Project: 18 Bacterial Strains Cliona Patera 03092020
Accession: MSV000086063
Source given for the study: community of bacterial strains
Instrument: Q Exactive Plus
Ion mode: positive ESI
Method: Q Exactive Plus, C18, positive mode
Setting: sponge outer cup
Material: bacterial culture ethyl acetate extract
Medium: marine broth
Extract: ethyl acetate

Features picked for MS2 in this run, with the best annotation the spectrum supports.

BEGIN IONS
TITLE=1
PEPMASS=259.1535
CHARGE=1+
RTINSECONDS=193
55.018 11 C3H3O+
55.054 7 C4H7+
67.054 18 C5H7+
69.070 9 C5H9+
71.049 8 C4H7O+
79.054 14 C6H7+
81.070 19 C6H9+
91.054 17 C7H7+
93.070 17 C7H9+
95.085 12 C7H11+
97.065 9 C6H9O+
101.060 6 C5H9O2+
105.070 8 C8H9+
107.085 44 C8H11+
109.101 6 C8H13+
111.044 14 C6H7O2+
119.085 9 C9H11+
121.101 50
123.080 6 C8H11O+
125.060 5 C7H9O2+
125.096 30 C8H13O+
131.085 58 C10H11+
133.101 16 C10H13+
135.080 6 C9H11O+
139.111 30 C9H15O+
149.096 68 C10H13O+
149.133 5 C11H17+
153.091 52 C9H13O2+
167.107 100 C10H15O2+ (C3H8O3 lost)
177.091 15 C11H13O2+ (C2H10O3 lost)
181.122 23 C11H17O2+ (C2H6O3 lost)
191.143 5
195.101 93 C11H15O3+ (C2H8O2 lost)
209.153 5
213.112 80 C11H17O4+ (C2H6O lost)
227.128 12 C12H19O4+ (CH4O lost)
END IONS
Ion C13H23O5+, likely [M+H]+ of C13H22O5; structure open. Estimated probability 0.96.
Ranked candidates for C13H22O5 [M+H]+: dimethyl 4-oxoundecanedioate, COC(=O)CCCCCCC(=O)CCC(=O)OC, p=0.14; something else, p=0.86

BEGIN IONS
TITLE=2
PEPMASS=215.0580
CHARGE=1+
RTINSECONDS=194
55.054 7 C4H7+
67.054 20 C5H7+
69.070 15 C5H9+
71.049 5 C4H7O+
79.054 6 C6H7+
81.070 23 C6H9+
83.085 13 C6H11+
85.065 6 C5H9O+
91.054 23 C7H7+
93.070 11 C7H9+
95.049 5 C6H7O+
95.086 39 C7H11+
97.065 5 C6H9O+
105.070 18 C8H9+
107.085 14 C8H11+
109.101 40
119.085 18 C9H11+ (HClN2O2 lost)
121.101 6
123.080 8 C8H11O+ (CHClN2O lost)
123.117 7
133.101 76
137.096 16
143.086 5
151.112 45
151.148 11
161.096 16
161.133 6
165.091 6
169.016 22 C7H6ClN2O+ (C2H6O lost)
179.037 53 C9H8ClN2+ (2 H2O lost)
179.106 10
187.050 6
197.047 83 C9H10ClN2O+ (H2O lost)
197.117 13
205.061 24
215.058 100 C9H12ClN2O2+ precursor
END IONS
Ion C9H12ClN2O2+, likely [M+H]+ of C9H11ClN2O2; structure open. Estimated probability 0.92.

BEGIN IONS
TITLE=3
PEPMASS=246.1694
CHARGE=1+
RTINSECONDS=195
58.065 12
62.060 4
67.054 6 C5H7+
69.070 5 C5H9+
70.065 10
71.068 3
81.070 8 C6H9+
91.054 9 C7H7+
93.070 5 C7H9+
105.070 9 C8H9+
107.085 11 C8H11+
109.065 4 C7H9O+
109.101 19 C8H13+
119.085 14 C9H11+
120.081 7
121.084 6
123.116 6 C9H15+
133.101 51 C10H13+
137.096 6 C9H13O+
151.112 55 C10H15O+ (C2H9NO3 lost)
161.096 18 C11H13O+ (CH11NO3 lost)
169.121 6 C10H17O2+ (C2H7NO2 lost)
179.106 42 C11H15O2+ (CH9NO2 lost)
183.138 15 C11H19O2+ (CH5NO2 lost)
193.122 8 C12H17O2+ (2 H2O + NH3 lost)
197.116 16 C11H17O3+ (CH7NO lost)
197.154 3
211.133 68 C12H19O3+ (H2O + NH3 lost)
215.128 100 C11H19O4+ (CH5N lost)
229.143 17 C12H21O4+ (NH3 lost)
END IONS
The ion is C12H24NO4+. Estimated probability 1.00.

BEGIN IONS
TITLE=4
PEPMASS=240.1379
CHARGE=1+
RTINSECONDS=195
91.054 24 C7H7+
105.070 100 C8H9+
122.096 49 C8H12N+
240.138 21 C16H18NO+ precursor
END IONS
The ion is C16H18NO+. Estimated probability 1.00.

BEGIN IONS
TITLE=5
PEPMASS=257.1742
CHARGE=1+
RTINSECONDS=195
55.054 19 C4H7+
67.054 27 C5H7+
69.070 23 C5H9+
79.054 19 C6H7+
81.070 54 C6H9+
83.085 24 C6H11+
85.065 20 C5H9O+
91.054 26 C7H7+
93.037 40
93.070 30 C7H9+
95.049 16 C6H7O+
95.085 66 C7H11+
97.065 20 C6H9O+
105.070 28 C8H9+
107.085 26 C8H11+
109.101 31 C8H13+
119.085 50 C9H11+
121.101 32
123.080 29 C8H11O+
133.101 31 C10H13+
137.096 18 C9H13O+
147.117 68 C11H15+
161.132 48 C12H17+ (C2H8O4 lost)
165.091 16
165.127 31 C11H17O+ (C3H8O3 lost)
175.111 28 C12H15O+ (C2H10O3 lost)
175.148 33 C13H19+ (CH6O4 lost)
179.143 17 C12H19O+ (C2H6O3 lost)
193.122 49 C12H17O2+ (C2H8O2 lost)
193.158 26 C13H21O+ (CH2O2 + H2O lost)
197.153 25 C12H21O2+ (C2H4O2 lost)
207.138 36 C13H19O2+ (CH6O2 lost)
221.153 56 C14H21O2+ (2 H2O lost)
225.148 100 C13H21O3+ (CH4O lost)
239.163 22
257.172 27 C14H25O4+ precursor
END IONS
Ion C14H25O4+, likely [M+H]+ of C14H24O4; structure open. Estimated probability 0.87.

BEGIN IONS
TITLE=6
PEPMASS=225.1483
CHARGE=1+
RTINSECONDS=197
55.054 10 C4H7+
57.034 16 C3H5O+
57.070 8 C4H9+
67.054 18 C5H7+
69.070 14 C5H9+
71.049 9 C4H7O+
79.054 12 C6H7+
81.070 27 C6H9+
83.049 10 C5H7O+
85.065 9 C5H9O+
91.054 18 C7H7+
93.070 17 C7H9+
95.049 11 C6H7O+
95.085 28 C7H11+
97.065 12 C6H9O+
105.070 18 C8H9+
107.085 16 C8H11+
109.065 14 C7H9O+
109.101 13 C8H13+
111.044 8 C6H7O2+
119.085 23 C9H11+
121.101 11
123.080 12 C8H11O+
123.117 9 C9H15+
133.101 22 C10H13+ (C3H8O3 lost)
137.096 8 C9H13O+ (C4H8O2 lost)
147.117 44 C11H15+ (C2H6O3 lost)
151.112 30 C10H15O+ (C3H6O2 lost)
161.132 13 C12H17+ (CH2O2 + H2O lost)
165.091 9 C10H13O2+ (C3H8O lost)
165.127 35 C11H17O+ (C2H4O2 lost)
175.112 23 C12H15O+ (CH6O2 lost)
193.122 50 C12H17O2+ (CH4O lost)
197.153 16 C12H21O2+ (CO lost)
207.138 18 C13H19O2+ (H2O lost)
225.148 100 C13H21O3+ precursor
END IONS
The ion is C13H21O3+. Estimated probability 1.00.

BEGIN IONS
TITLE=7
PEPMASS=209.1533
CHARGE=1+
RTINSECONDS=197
57.034 15 C3H5O+
57.070 16 C4H9+
67.054 25 C5H7+
69.070 18 C5H9+
71.049 15 C4H7O+
79.054 32 C6H7+
81.070 45 C6H9+
83.049 15 C5H7O+
91.054 28 C7H7+
93.070 57 C7H9+
95.085 33 C7H11+
97.065 38 C6H9O+
105.070 21 C8H9+
107.085 67 C8H11+
109.065 22 C7H9O+
109.101 16 C8H13+
119.085 14 C9H11+ (C4H10O2 lost)
121.101 38
125.059 17 C7H9O2+ (C6H12 lost)
125.096 18 C8H13O+ (C5H8O lost)
131.085 30 C10H11+ (C3H10O2 lost)
133.101 55 C10H13+ (C3H8O2 lost)
135.080 18 C9H11O+ (C4H10O lost)
135.117 21 C10H15+ (C3H6O2 lost)
137.096 14 C9H13O+ (C4H8O lost)
145.101 16 C11H13+ (C2H8O2 lost)
149.096 38 C10H13O+ (C3H8O lost)
149.132 44 C11H17+ (C2H4O2 lost)
151.112 48 C10H15O+ (C3H6O lost)
153.139 25
163.111 14 C11H15O+ (C2H6O lost)
163.148 22 C12H19+ (CH2O2 lost)
173.132 42 C13H17+ (2 H2O lost)
181.134 26
191.143 43 C13H19O+ (H2O lost)
209.153 100 C13H21O2+ precursor
END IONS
The ion is best explained as C13H21O2+.

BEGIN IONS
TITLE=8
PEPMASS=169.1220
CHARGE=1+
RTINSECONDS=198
55.054 10 C4H7+
57.034 12 C3H5O+
57.070 14 C4H9+
59.049 7 C3H7O+
67.054 23 C5H7+
69.070 16 C5H9+
70.065 9
71.049 10 C4H7O+ (C6H10O lost)
79.054 7 C6H7+ (C4H10O2 lost)
81.070 85 C6H9+ (C4H8O2 lost)
83.085 7 C6H11+ (C4H6O2 lost)
85.028 4
85.065 12 C5H9O+ (C5H8O lost)
91.054 6 C7H7+ (C3H10O2 lost)
93.070 16 C7H9+ (C3H8O2 lost)
95.049 8 C6H7O+ (C4H10O lost)
95.085 40 C7H11+ (C3H6O2 lost)
97.101 3
98.060 3
99.044 7 C5H7O2+ (C5H10 lost)
99.080 4 C6H11O+ (C4H6O lost)
105.070 7 C8H9+ (C2H8O2 lost)
107.085 16 C8H11+ (C2H6O2 lost)
109.065 21 C7H9O+ (C3H8O lost)
109.101 31 C8H13+ (C2H4O2 lost)
113.060 6 C6H9O2+ (C4H8 lost)
123.080 9 C8H11O+ (C2H6O lost)
123.117 86 C9H15+ (CH2O2 lost)
127.075 5 C7H11O2+ (C3H6 lost)
133.101 12 C10H13+ (2 H2O lost)
151.112 100 C10H15O+ (H2O lost)
151.148 10
169.122 23 C10H17O2+ precursor
END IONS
The ion is C10H17O2+. Estimated probability 1.00.

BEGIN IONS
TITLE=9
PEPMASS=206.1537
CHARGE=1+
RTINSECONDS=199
71.085 5 C5H11+
88.112 6 C5H14N+
91.054 40 C7H7+
136.075 30 C8H10NO+ (C5H10 lost)
174.932 1
187.965 2
192.943 7
206.154 100 C13H20NO+ precursor
END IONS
Ion C13H20NO+, likely [M+H]+ of C13H19NO; structure open. Estimated probability 0.97.
Ranked candidates for C13H19NO [M+H]+: N-pentyl-2-phenylacetamide, CCCCCNC(=O)Cc1ccccc1, p=0.09; N-(2-methylbutyl)-2-phenylacetamide, CCC(C)CNC(=O)Cc1ccccc1, p=0.07; something else, p=0.84

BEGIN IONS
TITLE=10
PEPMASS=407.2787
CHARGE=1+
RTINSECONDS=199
67.054 7 C5H7+
81.070 16 C6H9+
91.054 8 C7H7+
93.070 13 C7H9+
95.086 21 C7H11+
105.070 17 C8H9+
107.085 15 C8H11+
109.101 9 C8H13+
119.085 17 C9H11+
121.101 8
125.060 11 C7H9O2+
131.085 31 C10H11+
133.101 11 C10H13+
135.117 7 C10H15+
141.091 17 C8H13O2+
143.086 10 C11H11+
145.101 21 C11H13+
147.117 10 C11H15+
157.101 25 C12H13+
159.117 13 C12H15+
171.117 11 C13H15+
185.132 11 C14H17+
187.148 7 C14H19+
197.133 9 C15H17+
199.148 9 C15H19+
211.148 10 C16H19+
213.164 39 C16H21+
227.179 12 C17H23+
255.174 28
273.184 9 C18H25O2+
307.240 10 C23H31+
335.237 31 C24H31O+ (H8O4 lost)
353.247 100 C24H33O2+ (3 H2O lost)
371.258 48 C24H35O3+ (2 H2O lost)
389.223 22
389.269 10 C24H37O4+ (H2O lost)
END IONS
Ion C24H39O5+, likely [M+H]+ of C24H38O5; structure open. Estimated probability 0.88.
Ranked candidates for C24H38O5 [M+H]+: CC(CCC(=O)O)C1CCC2C3C(=CC(O)C12C)C1(C)CCC(O)CC1CC3O, p=0.10; 3alpha,12beta-Dihydroxy-11-oxo-5beta-cholan-24-oic Acid, CC(CCC(=O)O)C1CCC2C3CCC4CC(O)CCC4(C)C3C(=O)C(O)C12C, p=0.06; CC(CCC(=O)O)C1CCC2C3C(O)CC4CC(O)CCC4(C)C3C(=O)CC12C, p=0.03; something else, p=0.81

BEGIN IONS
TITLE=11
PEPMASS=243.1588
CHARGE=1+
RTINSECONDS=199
55.054 7 C4H7+
67.054 12 C5H7+
69.070 13 C5H9+
71.049 6 C4H7O+
79.054 7 C6H7+
81.070 31 C6H9+
83.049 8 C5H7O+
83.085 7 C6H11+
85.065 6 C5H9O+
91.054 11 C7H7+
93.070 10 C7H9+
95.085 23 C7H11+
97.065 6 C6H9O+
105.070 21 C8H9+
107.085 11 C8H11+
109.065 12 C7H9O+
109.101 11 C8H13+
119.085 18 C9H11+
121.101 11
123.080 10 C8H11O+
123.117 16 C9H15+
133.101 24 C10H13+
137.096 5 C9H13O+
137.132 6 C10H17+
147.117 58 C11H15+ (C2H8O4 lost)
151.112 28 C10H15O+ (C3H8O3 lost)
165.127 67 C11H17O+ (C2H6O3 lost)
175.112 24 C12H15O+ (CH8O3 lost)
179.106 9 C11H15O2+ (C2H8O2 lost)
183.138 8 C11H19O2+ (C2H4O2 lost)
193.122 100 C12H17O2+ (CH6O2 lost)
197.153 6 C12H21O2+ (CH2O2 lost)
207.138 6 C13H19O2+ (2 H2O lost)
211.133 15 C12H19O3+ (CH4O lost)
225.148 26 C13H21O3+ (H2O lost)
229.143 22 C12H21O4+ (CH2 lost)
END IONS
The ion is C13H23O4+. Estimated probability 1.00.

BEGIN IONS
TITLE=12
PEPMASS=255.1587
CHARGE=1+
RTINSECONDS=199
55.054 24 C4H7+
57.070 24 C4H9+
67.054 40 C5H7+
69.070 26 C5H9+
71.049 24 C4H7O+
79.054 32 C6H7+
81.070 60 C6H9+
83.049 45 C5H7O+
83.085 23 C6H11+
85.065 21 C5H9O+
93.070 54 C7H9+
95.086 69 C7H11+
97.065 55 C6H9O+
99.044 34 C5H7O2+
105.070 22 C8H9+
107.085 55 C8H11+
109.101 36 C8H13+
111.044 52 C6H7O2+
121.101 42
131.085 21 C10H11+
135.117 22 C10H15+
145.101 24 C11H13+
147.117 33 C11H15+
149.133 35 C11H17+
159.117 25 C12H15+ (C2H8O4 lost)
167.143 100 C11H19O+ (C3H4O3 lost)
177.127 25 C12H17O+ (C2H6O3 lost)
181.158 21 C12H21O+ (C2H2O3 lost)
187.148 21
195.138 43 C12H19O2+ (C2H4O2 lost)
205.122 24 C13H17O2+ (CH6O2 lost)
219.138 21 C14H19O2+ (2 H2O lost)
223.133 21 C13H19O3+ (CH4O lost)
237.148 41 C14H21O3+ (H2O lost)
237.185 24
255.155 37
END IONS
The ion is C14H23O4+. Estimated probability 0.90.

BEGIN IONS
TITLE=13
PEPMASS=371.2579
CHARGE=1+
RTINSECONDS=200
55.054 5 C4H7+
67.054 5 C5H7+
81.070 8 C6H9+
93.070 8 C7H9+
95.085 9 C7H11+
101.060 5 C5H9O2+
105.070 10 C8H9+
107.085 9 C8H11+
109.101 5 C8H13+
119.085 9 C9H11+
121.101 5
131.085 8 C10H11+
133.101 7 C10H13+
143.085 6 C11H11+
145.101 11 C11H13+
147.117 6 C11H15+
157.101 11 C12H13+
159.117 15 C12H15+
169.101 6 C13H13+
171.117 6 C13H15+
173.132 5 C13H17+
183.116 6 C14H15+
185.132 8 C14H17+
197.132 10 C15H17+
199.148 7 C15H19+
211.148 9 C16H19+
213.164 6 C16H21+
225.164 6 C17H21+
237.164 5 C18H21+
245.153 5 C16H21O2+
253.195 5 C19H25+
259.168 5 C17H23O2+
317.227 5 C24H29+ (3 H2O lost)
335.237 17 C24H31O+ (2 H2O lost)
353.247 65 C24H33O2+ (H2O lost)
371.258 100 C24H35O3+ precursor
END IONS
The ion is C24H35O3+. Estimated probability 1.00.

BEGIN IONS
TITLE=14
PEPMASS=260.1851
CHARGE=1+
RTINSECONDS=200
67.054 3
81.070 9 C6H9+
91.054 3
93.070 3
95.085 7 C7H11+
105.070 6 C8H9+
107.085 4 C8H11+
109.064 4
119.085 5 C9H11+
120.080 5
121.101 5
123.080 4
123.117 8 C9H15+
133.101 8 C10H13+
147.117 31 C11H15+
151.112 13 C10H15O+
165.127 42 C11H17O+ (C2H9NO3 lost)
175.111 16 C12H15O+ (CH11NO3 lost)
183.138 3
193.122 100 C12H17O2+ (CH9NO2 lost)
197.153 13 C12H21O2+ (CH5NO2 lost)
207.138 4 C13H19O2+ (2 H2O + NH3 lost)
211.133 15 C12H19O3+ (CH7NO lost)
214.963 9
223.990 7
224.984 31
225.148 58 C13H21O3+ (H2O + NH3 lost)
229.143 24 C12H21O4+ (CH5N lost)
242.000 10
242.995 39
243.159 8 C13H23O4+ (NH3 lost)
END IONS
The ion is C13H26NO4+. Estimated probability 0.99.

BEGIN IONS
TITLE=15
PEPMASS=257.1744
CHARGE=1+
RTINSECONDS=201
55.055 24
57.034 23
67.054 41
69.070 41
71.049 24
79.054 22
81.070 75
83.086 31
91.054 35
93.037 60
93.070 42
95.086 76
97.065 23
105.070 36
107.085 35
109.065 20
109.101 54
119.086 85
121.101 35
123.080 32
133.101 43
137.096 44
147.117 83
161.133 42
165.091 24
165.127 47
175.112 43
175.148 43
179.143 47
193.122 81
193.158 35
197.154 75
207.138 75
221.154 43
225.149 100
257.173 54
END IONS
Not annotated.

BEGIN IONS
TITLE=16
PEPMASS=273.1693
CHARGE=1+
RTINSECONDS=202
55.054 6 C4H7+
67.054 28 C5H7+
69.070 8 C5H9+
79.054 19 C6H7+
81.070 24 C6H9+
83.049 6 C5H7O+
83.085 5 C6H11+
85.065 18 C5H9O+
91.054 7 C7H7+
93.070 16 C7H9+
95.086 15 C7H11+
97.065 12 C6H9O+
105.070 5 C8H9+
107.086 12 C8H11+
109.101 8 C8H13+
111.044 28 C6H7O2+
111.080 6 C7H11O+
119.086 12 C9H11+
121.101 32
125.060 31 C7H9O2+
131.085 8 C10H11+
133.101 5 C10H13+
135.117 29 C10H15+
139.112 12 C9H15O+
145.101 29 C11H13+
147.116 5 C11H15+
163.112 100 C11H15O+
167.107 9 C10H15O2+
181.122 9 C11H17O2+ (C3H8O3 lost)
187.148 5
191.107 26 C12H15O2+ (C2H10O3 lost)
195.138 33 C12H19O2+ (C2H6O3 lost)
209.117 36 C12H17O3+ (C2H8O2 lost)
223.170 9
227.128 24 C12H19O4+ (C2H6O lost)
241.144 6 C13H21O4+ (CH4O lost)
END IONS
Ion C14H25O5+, likely [M+H]+ of C14H24O5; structure open. Estimated probability 0.94.

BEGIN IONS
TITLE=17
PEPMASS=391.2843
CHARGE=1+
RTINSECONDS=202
67.054 5 C5H7+
81.070 10 C6H9+
93.070 9 C7H9+
95.086 11 C7H11+
99.044 5 C5H7O2+
105.070 13 C8H9+
107.085 14 C8H11+
109.101 7 C8H13+
119.085 12 C9H11+
121.101 7
131.085 7 C10H11+
133.101 12 C10H13+
135.117 6 C10H15+
145.101 12 C11H13+
147.117 11 C11H15+
149.023 31
157.101 5 C12H13+
159.117 12 C12H15+
161.133 8 C12H17+
171.117 5 C13H15+
173.133 4 C13H17+
185.132 6 C14H17+
199.148 7 C15H19+
213.164 17 C16H21+
227.179 7 C17H23+
241.195 4 C18H25+
245.154 5 C16H21O2+
247.170 4
255.211 9
257.227 4
309.257 5 C23H33+ (CH6O4 lost)
319.242 5
331.264 5
337.253 12 C24H33O+ (3 H2O lost)
355.263 100 C24H35O2+ (2 H2O lost)
373.273 9 C24H37O3+ (H2O lost)
END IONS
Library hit: cholic acid; C24H40O5; [M+H-H2O]+; OC1CCC2(C)C(C1)CC(O)C1C2CC(O)C2(C)C(C(C)CCC(=O)O)CCC12.

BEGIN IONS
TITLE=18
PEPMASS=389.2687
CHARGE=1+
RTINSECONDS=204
55.055 10 C4H7+
81.070 10 C6H9+
93.070 10 C7H9+
95.086 13 C7H11+
99.044 6 C5H7O2+
101.060 9 C5H9O2+
105.070 13 C8H9+
107.086 14 C8H11+
109.101 7 C8H13+
119.086 9 C9H11+
121.101 8
131.085 10 C10H11+
133.101 8 C10H13+
143.086 10 C11H11+
145.101 19 C11H13+
147.117 13 C11H15+
157.101 13 C12H13+
159.117 16 C12H15+
169.101 9 C13H13+
171.117 8 C13H15+
183.117 10 C14H15+
185.132 10 C14H17+
197.133 12 C15H17+
199.149 8 C15H19+
211.148 13 C16H19+
213.164 7 C16H21+
225.163 7 C17H21+
243.138 9 C16H19O2+
245.153 11 C16H21O2+
253.195 10 C19H25+
271.169 7 C18H23O2+
317.227 8 C24H29+ (H8O4 lost)
335.237 23 C24H31O+ (3 H2O lost)
353.248 100 C24H33O2+ (2 H2O lost)
371.258 60 C24H35O3+ (H2O lost)
389.270 7 C24H37O4+ precursor
END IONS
The ion is C24H37O4+. Likely class: Steroids and steroid derivatives. Estimated probability 1.00.
